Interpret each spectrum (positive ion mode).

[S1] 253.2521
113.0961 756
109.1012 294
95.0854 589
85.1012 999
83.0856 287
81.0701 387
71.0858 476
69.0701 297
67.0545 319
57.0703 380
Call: Ion formula C17H33O+; adduct and structure open. Eluted at 426 s.
Fragment ions: 57.0703: C4H9+ (C13H24O lost); 67.0545: C5H7+ (C12H26O lost); 69.0701: C5H9+ (C12H24O lost); 71.0858: C5H11+ (C12H22O lost); 81.0701: C6H9+ (C11H24O lost); 83.0856: C6H11+ (C11H22O lost); 85.1012: C6H13+ (C11H20O lost); 95.0854: C7H11+ (C10H22O lost); 109.1012: C8H13+ (C9H20O lost); 113.0961: C7H13O+ (C10H20 lost)

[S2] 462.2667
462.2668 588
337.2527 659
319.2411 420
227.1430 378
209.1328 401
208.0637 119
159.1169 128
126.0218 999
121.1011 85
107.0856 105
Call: Ion formula probably C26H40NO4S+. Eluted at 457 s.
Fragment ions: 107.0856: C8H11+; 121.1011: C9H13+; 126.0218: C2H8NO3S+; 159.1169: C12H15+; 208.0637: C7H14NO4S+; 209.1328: C16H17+; 227.1430: C16H19O+; 319.2411: C24H31+ (C2H9NO4S lost); 337.2527: C24H33O+ (C2H7NO3S lost); 462.2668: precursor

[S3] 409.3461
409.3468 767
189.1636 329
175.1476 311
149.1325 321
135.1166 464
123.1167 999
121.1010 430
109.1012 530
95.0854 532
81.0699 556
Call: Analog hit: Protopanaxadiol | CC(C)=CCCC(C)(O)C1CCC2(C)C1C(O)CC1C3(C)CCC(O)C(C)(C)C3CCC12C | [M+H-2H2O]+ | delta -16.0313 | -CH4. Ion formula C29H45O+. The scaffold is a hypothesis. Eluted at 438 s.
Fragment ions: 81.0699: C6H9+; 95.0854: C7H11+; 109.1012: C8H13+; 121.1010: C9H13+; 123.1167: C9H15+; 135.1166: C10H15+; 149.1325: C11H17+; 175.1476: C13H19+; 189.1636: C14H21+; 409.3468: precursor

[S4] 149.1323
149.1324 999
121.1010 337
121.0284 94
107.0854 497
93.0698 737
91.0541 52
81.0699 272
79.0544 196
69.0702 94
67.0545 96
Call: Ion formula C11H17+; adduct and structure open. May be an in-source fragment. Eluted at 419 s.
Fragment ions: 67.0545: C5H7+ (C6H10 lost); 69.0702: C5H9+ (C6H8 lost); 79.0544: C6H7+ (C5H10 lost); 81.0699: C6H9+ (C5H8 lost); 91.0541: C7H7+ (C4H10 lost); 93.0698: C7H9+ (C4H8 lost); 107.0854: C8H11+ (C3H6 lost); 121.1010: C9H13+ (C2H4 lost); 149.1324: precursor

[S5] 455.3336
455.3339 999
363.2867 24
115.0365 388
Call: C24H48NaO6+; most likely C24H48O6 as [M+Na]+. No structure assigned. Likely class: Fatty Acyls. Eluted at 421 s.
Fragment ions: 115.0365: C3H8NaO3+; 363.2867: C21H40NaO3+ (C3H8O3 lost); 455.3339: precursor

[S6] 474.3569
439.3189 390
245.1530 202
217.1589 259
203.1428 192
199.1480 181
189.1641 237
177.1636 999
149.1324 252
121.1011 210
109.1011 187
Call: Ion formula C29H48NO4+; adduct and structure open. Eluted at 422 s.
Fragment ions: 109.1011: C8H13+; 121.1011: C9H13+; 149.1324: C11H17+; 177.1636: C13H21+; 189.1641: C14H21+; 199.1480: C15H19+; 203.1428: C14H19O+; 217.1589: C15H21O+; 245.1530: C16H21O2+; 439.3189: C29H43O3+ (H2O + NH3 lost)

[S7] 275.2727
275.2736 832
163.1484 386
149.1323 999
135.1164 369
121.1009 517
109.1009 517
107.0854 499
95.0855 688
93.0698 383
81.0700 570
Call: Ion formula C20H35+; adduct and structure open. Eluted at 440 s.
Fragment ions: 81.0700: C6H9+ (C14H26 lost); 93.0698: C7H9+ (C13H26 lost); 95.0855: C7H11+ (C13H24 lost); 107.0854: C8H11+ (C12H24 lost); 109.1009: C8H13+ (C12H22 lost); 121.1009: C9H13+ (C11H22 lost); 135.1164: C10H15+ (C10H20 lost); 149.1323: C11H17+ (C9H18 lost); 163.1484: C12H19+ (C8H16 lost); 275.2736: precursor

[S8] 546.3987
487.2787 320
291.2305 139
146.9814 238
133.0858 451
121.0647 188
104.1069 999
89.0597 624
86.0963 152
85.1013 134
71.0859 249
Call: Ion formula C29H56NO8+; adduct and structure open. Eluted at 416 s.
Fragment ions: 71.0859: C5H11+; 85.1013: C6H13+; 121.0647: C8H9O+; 291.2305: C19H31O2+

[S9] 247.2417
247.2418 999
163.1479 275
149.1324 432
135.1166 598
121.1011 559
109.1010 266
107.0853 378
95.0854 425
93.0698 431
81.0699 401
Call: Ion formula C18H31+; adduct and structure open. Eluted at 417 s.
Fragment ions: 81.0699: C6H9+ (C12H22 lost); 93.0698: C7H9+ (C11H22 lost); 95.0854: C7H11+ (C11H20 lost); 107.0853: C8H11+ (C10H20 lost); 109.1010: C8H13+ (C10H18 lost); 121.1011: C9H13+ (C9H18 lost); 135.1166: C10H15+ (C8H16 lost); 149.1324: C11H17+ (C7H14 lost); 163.1479: C12H19+ (C6H12 lost); 247.2418: precursor

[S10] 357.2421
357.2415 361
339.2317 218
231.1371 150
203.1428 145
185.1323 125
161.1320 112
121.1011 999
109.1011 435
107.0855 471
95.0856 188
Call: Ion formula C23H33O3+; adduct and structure open. Eluted at 423 s.
Fragment ions: 95.0856: C7H11+; 107.0855: C8H11+; 109.1011: C8H13+; 121.1011: C9H13+; 161.1320: C12H17+ (C11H16O3 lost); 185.1323: C14H17+ (C9H16O3 lost); 203.1428: C14H19O+ (C9H14O2 lost); 231.1371: C15H19O2+ (C8H14O lost); 339.2317: C23H31O2+ (H2O lost); 357.2415: precursor

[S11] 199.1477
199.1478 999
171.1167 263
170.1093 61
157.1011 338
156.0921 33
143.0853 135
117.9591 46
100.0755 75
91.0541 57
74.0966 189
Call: Ion formula C15H19+; adduct and structure open. Eluted at 422 s.
Fragment ions: 91.0541: C7H7+ (C8H12 lost); 143.0853: C11H11+ (C4H8 lost); 157.1011: C12H13+ (C3H6 lost); 170.1093: C13H14+•; 171.1167: C13H15+ (C2H4 lost); 199.1478: precursor

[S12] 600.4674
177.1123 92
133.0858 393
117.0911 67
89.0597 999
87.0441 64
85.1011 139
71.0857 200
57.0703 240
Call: C30H62O10, seen as [M+NH4]+. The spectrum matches Polidocanol, C(COCCOCCOCCOCCO)OCCOCCOCCOCCOCCCCCCCCCCCC (MSI level 2). Chain, branch and double-bond positions are not determined. Belongs to Organic oxygen compounds > Organooxygen compounds. Eluted at 425 s.
Fragment ions: 57.0703: C4H9+; 71.0857: C5H11+; 85.1011: C6H13+; 89.0597: C4H9O2+; 117.0911: C6H13O2+; 133.0858: C6H13O3+; 177.1123: C8H17O4+

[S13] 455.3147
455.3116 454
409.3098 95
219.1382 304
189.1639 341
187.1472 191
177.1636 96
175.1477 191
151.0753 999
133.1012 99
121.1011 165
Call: Ion formula C29H43O4+; adduct and structure open. Eluted at 441 s.
Fragment ions: 121.1011: C9H13+; 133.1012: C10H13+; 151.0753: C9H11O2+; 175.1477: C13H19+; 177.1636: C13H21+; 187.1472: C14H19+; 189.1639: C14H21+; 219.1382: C14H19O2+; 409.3098: C28H41O2+ (CH2O2 lost); 455.3116: precursor

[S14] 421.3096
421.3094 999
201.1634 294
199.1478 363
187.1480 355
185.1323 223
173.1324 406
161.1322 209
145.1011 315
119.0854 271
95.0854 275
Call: Ion formula C29H41O2+; adduct and structure open. Eluted at 423 s.
Fragment ions: 95.0854: C7H11+; 119.0854: C9H11+; 145.1011: C11H13+; 161.1322: C12H17+; 173.1324: C13H17+; 185.1323: C14H17+; 187.1480: C14H19+; 199.1478: C15H19+; 201.1634: C15H21+; 421.3094: precursor

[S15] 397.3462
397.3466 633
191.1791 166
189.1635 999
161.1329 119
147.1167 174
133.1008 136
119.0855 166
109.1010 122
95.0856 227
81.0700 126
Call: Ion formula C28H45O+; adduct and structure open. Eluted at 451 s.
Fragment ions: 81.0700: C6H9+; 95.0856: C7H11+; 109.1010: C8H13+; 119.0855: C9H11+; 133.1008: C10H13+; 147.1167: C11H15+; 161.1329: C12H17+; 189.1635: C14H21+; 191.1791: C14H23+; 397.3466: precursor

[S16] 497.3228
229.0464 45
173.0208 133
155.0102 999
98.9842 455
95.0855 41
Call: [M+H]+ of LPG O-18:1, C24H49O8P. Eluted at 450 s.
Fragment ions: 95.0855: C7H11+; 98.9842: H4O4P+; 155.0102: C3H8O5P+; 173.0208: C3H10O6P+; 229.0464: C6H14O7P+

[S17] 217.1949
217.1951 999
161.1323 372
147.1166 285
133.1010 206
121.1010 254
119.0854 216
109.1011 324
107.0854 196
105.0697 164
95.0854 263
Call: Ion formula C16H25+; adduct and structure open. Eluted at 427 s.
Fragment ions: 95.0854: C7H11+ (C9H14 lost); 105.0697: C8H9+ (C8H16 lost); 107.0854: C8H11+ (C8H14 lost); 109.1011: C8H13+ (C8H12 lost); 119.0854: C9H11+ (C7H14 lost); 121.1010: C9H13+ (C7H12 lost); 133.1010: C10H13+ (C6H12 lost); 147.1166: C11H15+ (C5H10 lost); 161.1323: C12H17+ (C4H8 lost); 217.1951: precursor

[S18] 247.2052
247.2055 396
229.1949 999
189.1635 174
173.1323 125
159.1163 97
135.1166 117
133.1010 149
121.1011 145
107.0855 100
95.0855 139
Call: Ion formula C17H27O+; adduct and structure open. Eluted at 427 s.
Fragment ions: 95.0855: C7H11+ (C10H16O lost); 107.0855: C8H11+ (C9H16O lost); 121.1011: C9H13+ (C8H14O lost); 133.1010: C10H13+ (C7H14O lost); 135.1166: C10H15+ (C7H12O lost); 159.1163: C12H15+ (C5H12O lost); 173.1323: C13H17+ (C4H10O lost); 189.1635: C14H21+ (C3H6O lost); 229.1949: C17H25+ (H2O lost); 247.2055: precursor
Ranked candidates for C17H26O [M+H]+: CC(=O)CC1(C)C2CC3(CC=C2C)C(C)CCC13, p=13%; CCC=CCC=CCC=CCC=CCCC(C)=O (in silico), p=3%; none of these, p=84%

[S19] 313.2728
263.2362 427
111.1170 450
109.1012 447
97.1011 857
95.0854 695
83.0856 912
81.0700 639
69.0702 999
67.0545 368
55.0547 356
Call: Ion formula C19H37O3+; adduct and structure open. Likely class: Fatty Acyls. Eluted at 447 s.
Fragment ions: 55.0547: C4H7+; 67.0545: C5H7+; 69.0702: C5H9+; 81.0700: C6H9+; 83.0856: C6H11+; 95.0854: C7H11+; 97.1011: C7H13+; 109.1012: C8H13+; 111.1170: C8H15+; 263.2362: C18H31O+ (CH6O2 lost)

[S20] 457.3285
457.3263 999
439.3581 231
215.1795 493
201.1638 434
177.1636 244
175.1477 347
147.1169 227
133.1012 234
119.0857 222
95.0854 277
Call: Formula only (level 4): C29H44O4, [M+H]+. Eluted at 437 s.
Fragment ions: 95.0854: C7H11+; 119.0857: C9H11+; 133.1012: C10H13+; 147.1169: C11H15+; 175.1477: C13H19+; 177.1636: C13H21+; 201.1638: C15H21+; 215.1795: C16H23+; 457.3263: precursor

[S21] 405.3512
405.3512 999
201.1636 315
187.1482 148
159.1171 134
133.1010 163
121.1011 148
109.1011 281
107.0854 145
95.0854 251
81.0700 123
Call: Ion formula C30H45+; adduct and structure open. Eluted at 427 s.
Fragment ions: 81.0700: C6H9+; 95.0854: C7H11+; 107.0854: C8H11+; 109.1011: C8H13+; 121.1011: C9H13+; 133.1010: C10H13+; 159.1171: C12H15+; 187.1482: C14H19+; 201.1636: C15H21+; 405.3512: precursor

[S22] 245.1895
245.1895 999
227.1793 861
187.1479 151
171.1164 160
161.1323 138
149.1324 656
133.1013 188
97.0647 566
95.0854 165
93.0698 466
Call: Ion formula C17H25O+; adduct and structure open. Eluted at 438 s.
Fragment ions: 93.0698: C7H9+ (C10H16O lost); 95.0854: C7H11+ (C10H14O lost); 97.0647: C6H9O+ (C11H16 lost); 133.1013: C10H13+ (C7H12O lost); 149.1324: C11H17+ (C6H8O lost); 161.1323: C12H17+ (C5H8O lost); 171.1164: C13H15+ (C4H10O lost); 187.1479: C14H19+ (C3H6O lost); 227.1793: C17H23+ (H2O lost); 245.1895: precursor

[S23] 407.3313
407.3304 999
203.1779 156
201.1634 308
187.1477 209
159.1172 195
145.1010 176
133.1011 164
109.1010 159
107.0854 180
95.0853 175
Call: Ion formula C29H43O+; adduct and structure open. Eluted at 445 s.
Fragment ions: 95.0853: C7H11+; 107.0854: C8H11+; 109.1010: C8H13+; 133.1011: C10H13+; 145.1010: C11H13+; 159.1172: C12H15+; 187.1477: C14H19+; 201.1634: C15H21+; 407.3304: precursor

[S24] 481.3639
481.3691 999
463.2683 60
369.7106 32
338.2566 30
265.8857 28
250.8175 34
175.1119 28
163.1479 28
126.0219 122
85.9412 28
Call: Not annotated. Eluted at 427 s.

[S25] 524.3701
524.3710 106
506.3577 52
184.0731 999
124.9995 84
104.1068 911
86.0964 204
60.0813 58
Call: LPC 18:0, C26H54NO7P, [M+H]+; lysophosphatidylcholine by its class-specific fragments. Branching and the place of the chain on the backbone are not determined. Eluted at 415 s.
Fragment ions: 60.0813: C3H10N+; 86.0964: C5H12N+; 104.1068: C5H14NO+; 124.9995: C2H6O4P+; 184.0731: C5H15NO4P+; 524.3710: precursor

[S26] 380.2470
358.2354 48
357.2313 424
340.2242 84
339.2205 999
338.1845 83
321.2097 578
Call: Unassigned. Eluted at 418 s.

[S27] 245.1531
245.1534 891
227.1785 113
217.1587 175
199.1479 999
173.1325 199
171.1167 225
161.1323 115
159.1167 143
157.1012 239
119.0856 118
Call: Ion formula C16H21O2+; adduct and structure open. Eluted at 422 s.
Fragment ions: 119.0856: C9H11+ (C7H10O2 lost); 157.1012: C12H13+ (C4H8O2 lost); 159.1167: C12H15+ (C4H6O2 lost); 161.1323: C12H17+ (C4H4O2 lost); 171.1167: C13H15+ (C3H6O2 lost); 173.1325: C13H17+ (C3H4O2 lost); 199.1479: C15H19+ (CH2O2 lost); 217.1587: C15H21O+ (CO lost); 245.1534: precursor

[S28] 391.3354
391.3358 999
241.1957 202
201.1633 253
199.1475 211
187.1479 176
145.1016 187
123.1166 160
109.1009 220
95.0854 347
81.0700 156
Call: Ion formula C29H43+; adduct and structure open. Another ion of the same compound would help confirm this. Eluted at 423 s.
Fragment ions: 81.0700: C6H9+; 95.0854: C7H11+; 109.1009: C8H13+; 123.1166: C9H15+; 145.1016: C11H13+; 187.1479: C14H19+; 199.1475: C15H19+ (C14H24 lost); 201.1633: C15H21+ (C14H22 lost); 241.1957: C18H25+ (C11H18 lost); 391.3358: precursor

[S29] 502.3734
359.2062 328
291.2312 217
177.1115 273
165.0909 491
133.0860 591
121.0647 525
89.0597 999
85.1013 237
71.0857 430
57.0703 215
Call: Ion formula C27H52NO7+; adduct and structure open. Likely class: Benzene and substituted derivatives. Eluted at 415 s.
Fragment ions: 57.0703: C4H9+; 71.0857: C5H11+; 85.1013: C6H13+; 121.0647: C8H9O+; 165.0909: C10H13O2+; 359.2062: C18H31O7+ (C9H21N lost)

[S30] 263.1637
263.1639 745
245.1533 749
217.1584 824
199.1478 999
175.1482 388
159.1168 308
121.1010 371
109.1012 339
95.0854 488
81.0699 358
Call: Ion formula C16H23O3+; adduct and structure open. Eluted at 424 s.
Fragment ions: 81.0699: C6H9+ (C10H14O3 lost); 95.0854: C7H11+ (C9H12O3 lost); 109.1012: C8H13+ (C8H10O3 lost); 121.1010: C9H13+ (C7H10O3 lost); 159.1168: C12H15+ (C4H8O3 lost); 175.1482: C13H19+ (C3H4O3 lost); 199.1478: C15H19+ (CH2O2 + H2O lost); 217.1584: C15H21O+ (CH2O2 lost); 245.1533: C16H21O2+ (H2O lost); 263.1639: precursor

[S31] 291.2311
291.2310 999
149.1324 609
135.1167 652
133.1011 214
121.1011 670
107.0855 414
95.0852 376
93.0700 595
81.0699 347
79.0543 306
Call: Ion formula C19H31O2+; adduct and structure open. Likely class: Fatty Acyls. Eluted at 448 s.
Fragment ions: 79.0543: C6H7+; 81.0699: C6H9+; 93.0700: C7H9+ (C12H22O2 lost); 95.0852: C7H11+ (C12H20O2 lost); 107.0855: C8H11+ (C11H20O2 lost); 121.1011: C9H13+ (C10H18O2 lost); 133.1011: C10H13+ (C9H18O2 lost); 135.1167: C10H15+ (C9H16O2 lost); 149.1324: C11H17+ (C8H14O2 lost); 291.2310: precursor

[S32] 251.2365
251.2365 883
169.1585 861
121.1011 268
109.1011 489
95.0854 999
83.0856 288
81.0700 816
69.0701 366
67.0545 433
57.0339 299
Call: Ion formula C17H31O+; adduct and structure open. Likely class: Organooxygen compounds. Eluted at 414 s.
Fragment ions: 57.0339: C3H5O+ (C14H26 lost); 67.0545: C5H7+ (C12H24O lost); 69.0701: C5H9+ (C12H22O lost); 81.0700: C6H9+ (C11H22O lost); 83.0856: C6H11+ (C11H20O lost); 95.0854: C7H11+ (C10H20O lost); 109.1011: C8H13+ (C9H18O lost); 121.1011: C9H13+ (C8H18O lost); 169.1585: C11H21O+ (C6H10 lost); 251.2365: precursor

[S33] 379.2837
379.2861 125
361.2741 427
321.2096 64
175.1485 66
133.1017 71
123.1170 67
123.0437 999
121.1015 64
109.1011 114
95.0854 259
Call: Ion formula C23H39O4+; adduct and structure open. Eluted at 415 s.
Fragment ions: 95.0854: C7H11+; 109.1011: C8H13+; 121.1015: C9H13+; 123.0437: C7H7O2+; 123.1170: C9H15+; 133.1017: C10H13+; 175.1485: C13H19+; 361.2741: C23H37O3+ (H2O lost); 379.2861: precursor

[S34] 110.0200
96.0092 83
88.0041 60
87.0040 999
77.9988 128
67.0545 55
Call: Not annotated. Eluted at 429 s.

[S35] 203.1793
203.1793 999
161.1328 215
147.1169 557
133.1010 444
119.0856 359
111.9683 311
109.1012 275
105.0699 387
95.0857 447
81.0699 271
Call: Ion formula C15H23+; adduct and structure open. Eluted at 418 s.
Fragment ions: 81.0699: C6H9+ (C9H14 lost); 95.0857: C7H11+ (C8H12 lost); 105.0699: C8H9+ (C7H14 lost); 109.1012: C8H13+ (C7H10 lost); 119.0856: C9H11+ (C6H12 lost); 133.1010: C10H13+ (C5H10 lost); 147.1169: C11H15+ (C4H8 lost); 161.1328: C12H17+ (C3H6 lost); 203.1793: precursor

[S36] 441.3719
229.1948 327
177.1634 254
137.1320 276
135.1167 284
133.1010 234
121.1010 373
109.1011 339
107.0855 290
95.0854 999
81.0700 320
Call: C30H49O2+; most likely C30H48O2 as [M+H]+. No structure assigned. Likely class: Prenol lipids. Eluted at 419 s.
Fragment ions: 81.0700: C6H9+; 95.0854: C7H11+; 107.0855: C8H11+; 109.1011: C8H13+; 121.1010: C9H13+; 133.1010: C10H13+; 135.1167: C10H15+; 137.1320: C10H17+; 177.1634: C13H21+; 229.1948: C17H25+
Ranked candidates: Soyaspongenol C, CC1(C)C=CC2(C)CCC3(C)C(=CCC4C5(C)CCC(O)C(C)(CO)C5CCC43C)C2C1 as [M+H]+, p=23%; soyasapogenol B, CC1(C)CC(O)C2(C)CCC3(C)C(=CCC4C5(C)CCC(O)C(C)(CO)C5CCC43C)C2C1 as [M+H-H2O]+, p=8%; CC1C(=O)CCC2C1(C)CCC1C2(C)CCC2(C)C3CC(C)(CO)CCC3(CO)CCC12C as [M+H-H2O]+, p=3%; none of these, p=66%

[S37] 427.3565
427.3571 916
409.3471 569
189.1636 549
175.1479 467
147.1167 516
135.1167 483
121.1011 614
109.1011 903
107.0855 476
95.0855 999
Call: Level 3: related to the [M+H-H2O]+ ion of 24(S)-hydroxycholesterol, CC(C)C(O)CCC(C)C1CCC2C3CC=C4CC(O)CCC4(C)C3CCC12C, with +C2H2O (+42.0106 Da). That gives C29H47O2+. Eluted at 424 s.
Fragment ions: 95.0855: C7H11+; 107.0855: C8H11+; 109.1011: C8H13+; 121.1011: C9H13+; 135.1167: C10H15+; 147.1167: C11H15+; 175.1479: C13H19+; 189.1636: C14H21+; 409.3471: C29H45O+ (H2O lost); 427.3571: precursor

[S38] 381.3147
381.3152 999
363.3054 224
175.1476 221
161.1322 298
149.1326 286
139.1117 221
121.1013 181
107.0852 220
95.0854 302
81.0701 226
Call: Ion formula C27H41O+; adduct and structure open. Eluted at 437 s.
Fragment ions: 81.0701: C6H9+; 95.0854: C7H11+; 107.0852: C8H11+; 121.1013: C9H13+; 139.1117: C9H15O+; 149.1326: C11H17+; 161.1322: C12H17+; 175.1476: C13H19+; 363.3054: C27H39+ (H2O lost); 381.3152: precursor

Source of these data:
Source: Mus musculus
Acquired on: Q Exactive
This injection: method: C18 reverse phase, positive mode, Q Exactive; material: stool; time: pre sleep deprivation; sleep: sleep deprivation; latitude and longitude as deposited: 42.06 N, 87.67 W; extract: methanol-water (1:1); strain: C57BL/6N; treatment: MV
Title: ONR Primary - Stool
